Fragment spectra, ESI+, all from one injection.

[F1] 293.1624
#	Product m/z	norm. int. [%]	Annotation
1	83.0608	8	C4H7N2+
2	95.0616	19	C5H7N2+
3	107.0611	10	C6H7N2+
4	109.0724	7
5	110.0712	7	C5H8N3+
6	122.0717	6	C6H8N3+
7	124.0885	21
8	125.1085	6	C7H13N2+
9	126.1145	6
10	134.0718	22	C7H8N3+
11	136.0869	15	C7H10N3+
12	137.1086	31	C8H13N2+
13	139.1229	35	C8H15N2+
14	148.0787	8
15	149.0837	8	C7H9N4+
16	163.1265	7
17	178.9998	6
18	183.1017	9	C10H15O3+
19	197.0162	6
20	199.0632	6
21	202.1383	8
22	217.0751	12
23	219.1622	100	C12H19N4+
24	220.1644	6
25	221.1783	21	C12H21N4+
26	222.1818	6
27	247.1567	24	C13H19N4O+
28	293.1603	8	C14H21N4O3+ precursor
What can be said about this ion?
Composition C14H21N4O3+; not identified further. Likely class: Carboxylic acids and derivatives. Confidence 0.99. It comes off at 59 s.
Ranked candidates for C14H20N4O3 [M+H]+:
CC(C)CC1NC=CN(C(Cc2cnc[nH]2)C(=O)O)C1=O (in silico) 10%
not listed 90%

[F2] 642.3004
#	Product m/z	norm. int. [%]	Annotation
1	130.0681	4	C6H9FNO+
2	149.0626	6
3	164.1105	13	C7H15FNO2+
4	187.0658	8
5	188.0741	10
6	194.1228	5	C6H14F2N5+
7	196.1381	27	C6H16F2N5+
8	205.1018	12
9	212.1318	7
10	230.1438	23
11	239.1437	5
12	283.1147	10
13	318.1895	20
14	349.1460	4
15	392.2015	7
16	396.2003	100
17	397.2018	24
18	398.2136	6
19	408.2001	10
20	426.2121	29
21	427.2136	8
22	444.2232	34
23	445.2251	11
24	462.2338	26
25	463.2379	6
26	606.2805	20	C35H34F2N7O+
27	607.2770	6
28	624.2886	11	C35H36F2N7O2+
Which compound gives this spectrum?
Best formula C35H37F2N7O3 as [M+H]+; not identified further. It comes off at 172 s.

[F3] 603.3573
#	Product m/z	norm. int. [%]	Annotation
1	97.1052	18
2	107.0886	10	C5H12FO+
3	125.0994	34
4	135.0875	8
5	151.0806	15
6	153.0943	14
7	171.1090	28
8	189.1185	61
9	213.1213	8
10	227.1362	100
11	228.1402	10
12	245.1465	15
13	261.1166	20
14	291.2021	12
15	293.2200	6
16	335.2269	11
17	337.1170	9	C15H13N8O2+
18	365.1491	32
19	366.1511	6
20	379.2271	14
21	397.2368	58
22	398.2346	15
23	415.2457	70
24	416.2520	15
25	567.3345	15	C33H40FN8+
26	568.3391	7
27	585.3452	17	C33H42FN8O+
28	601.3881	9
Which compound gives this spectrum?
Level 4: C33H43FN8O2 | [M+H]+. It comes off at 351 s.

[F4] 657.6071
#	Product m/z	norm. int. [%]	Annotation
1	97.1013	3
2	109.1027	3
3	111.1174	4
4	125.0979	2
5	135.1175	6	C10H15+
6	149.1337	5	C11H17+
7	151.1475	2
8	163.1505	5	C12H19+
9	247.2441	29	C18H31+
10	248.2451	4
11	265.2545	35	C18H33O+
12	266.2577	9
13	309.2795	2
14	311.2966	100	C20H39O2+
15	312.3002	24
16	313.3014	2
Which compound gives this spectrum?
Composition C40H81O6+; not identified further. Likely class: Fatty Acyls. Confidence 0.99. It comes off at 509 s.

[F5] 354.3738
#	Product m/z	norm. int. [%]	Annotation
1	74.0622	1
2	85.1023	2	C6H13+
3	88.0759	2	C4H10NO+
4	102.0916	4	C5H12NO+
5	116.1071	1	C6H14NO+
6	228.2289	1
7	242.2475	1	C15H32NO+
8	352.2149	3
9	354.3732	100	C23H48NO+ precursor
Identity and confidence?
Ion C23H48NO+, likely [M+H]+ of C23H47NO; structure open. Likely class: Fatty Acyls. Confidence 0.92. It comes off at 604 s.
Ranked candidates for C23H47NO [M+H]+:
N-methyldocosanamide, CCCCCCCCCCCCCCCCCCCCCC(=O)NC 10%
N,N-dimethylhenicosanamide, CCCCCCCCCCCCCCCCCCCCC(=O)N(C)C 5%
tricosanamide, CCCCCCCCCCCCCCCCCCCCCCC(N)=O 4%
not listed 81%

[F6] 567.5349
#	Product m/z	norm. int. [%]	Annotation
1	83.0854	15	C6H11+
2	95.0861	10	C7H11+
3	97.0647	10	C6H9O+
4	97.1019	17	C7H13+
5	109.1017	12	C8H13+
6	111.0807	8	C7H11O+
7	111.1170	18	C8H15+
8	121.1016	27	C9H13+
9	123.1174	11	C9H15+
10	125.0956	8	C8H13O+
11	125.1340	9	C9H17+
12	135.1170	32	C10H15+
13	139.1116	9	C9H15O+
14	149.1328	32	C11H17+
15	153.1287	12	C10H17O+
16	163.1485	21	C12H19+
17	165.1641	9	C12H21+
18	167.1430	8	C11H19O+
19	177.1640	13	C13H21+
20	247.2423	100	C18H31+
21	248.2460	22
22	257.2477	19	C16H33O2+
23	265.2531	97	C18H33O+
24	266.2560	22
25	282.2790	11
26	310.3092	9
27	311.2950	79	C20H39O2+
28	312.2997	19
What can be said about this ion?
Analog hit: DG 34:1 | [M+H]+ | delta -27.9949 | -CO. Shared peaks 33, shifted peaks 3. Likely C36H70O4, observed as [M+H]+. The scaffold is a hypothesis. It comes off at 616 s.

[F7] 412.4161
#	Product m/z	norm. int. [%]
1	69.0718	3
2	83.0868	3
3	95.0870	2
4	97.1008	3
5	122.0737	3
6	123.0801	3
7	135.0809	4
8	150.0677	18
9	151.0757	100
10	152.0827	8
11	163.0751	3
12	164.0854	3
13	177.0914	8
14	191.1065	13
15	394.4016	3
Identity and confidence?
Level 4: C26H53NO2 | [M+H]+. It comes off at 625 s.

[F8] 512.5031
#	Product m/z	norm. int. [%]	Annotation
1	81.0697	3
2	95.0855	3
3	109.1008	5	C8H13+
4	123.1177	3
5	226.2542	6	C15H32N+
6	228.2332	7	C14H30NO+
7	236.2382	7	C16H30N+
8	238.2523	34	C16H32N+
9	239.2595	9
10	256.2635	100	C16H34NO+
11	257.2670	20
12	264.2679	3
13	274.2729	9	C16H36NO2+
14	275.2762	4
15	284.2974	5	C18H38NO+
16	285.2996	4
17	476.4845	8	C32H62NO+
18	477.4780	3
19	494.4951	80	C32H64NO2+
20	495.4928	26
21	496.4940	4
Identity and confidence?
Ion C32H66NO3+, likely [M+H]+ of C32H65NO3; structure open. Likely class: Sphingolipids. Confidence 0.92. It comes off at 629 s.

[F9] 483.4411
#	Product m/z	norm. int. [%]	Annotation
1	83.0855	14	C6H11+
2	85.1020	11	C6H13+
3	95.0861	25	C7H11+
4	97.1021	18	C7H13+
5	107.0854	13	C8H11+
6	109.1025	18	C8H13+
7	111.0807	10	C7H11O+
8	111.1180	14	C8H15+
9	121.1022	21	C9H13+
10	123.1167	10	C9H15+
11	135.1171	26	C10H15+
12	139.1125	14	C9H15O+
13	149.1323	30	C11H17+
14	151.1483	11	C11H19+
15	153.1284	17	C10H17O+
16	163.1496	14	C12H19+
17	165.1637	12	C12H21+
18	167.1445	12	C11H19O+
19	177.1627	20	C13H21+
20	183.1751	28	C12H23O+
21	201.1861	81	C12H25O2+
22	202.1884	11
23	205.1950	9	C15H25+
24	219.1967	32	C12H27O3+
25	247.2412	47	C18H31+
26	248.2478	10
27	265.2533	100	C18H33O+
28	266.2577	24
Annotation?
Ion C30H59O4+, likely [M+H]+ of C30H58O4; structure open. Likely class: Fatty Acyls. Confidence 0.99. It comes off at 637 s.
Ranked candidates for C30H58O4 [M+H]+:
10-dodecanoyloxyoctadecanoic acid, CCCCCCCCCCCC(=O)OC(CCCCCCCC)CCCCCCCCC(=O)O 16%
12-dodecanoyloxyoctadecanoic acid, CCCCCCCCCCCC(=O)OC(CCCCCC)CCCCCCCCCCC(=O)O 8%
11-dodecanoyloxyoctadecanoic acid, CCCCCCCCCCCC(=O)OC(CCCCCCC)CCCCCCCCCC(=O)O 4%
FAHFA 30:0, CCCCCCCCCCCC(=O)OC(CCCCCCCCC)CCCCCCCC(=O)O 4%
13-dodecanoyloxyoctadecanoic acid, CCCCCCCCCCCC(=O)OC(CCCCC)CCCCCCCCCCCC(=O)O 3%
not listed 65%

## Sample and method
Organism or sample type: Homo sapiens
Acquired on: maXis
Preparation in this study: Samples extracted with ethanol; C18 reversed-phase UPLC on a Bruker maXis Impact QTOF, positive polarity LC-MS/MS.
Sample metadata: material: feces; method: C18 RP-UPLC maXis Impact positive mode; clinical group: healthy late preterm infant
Repository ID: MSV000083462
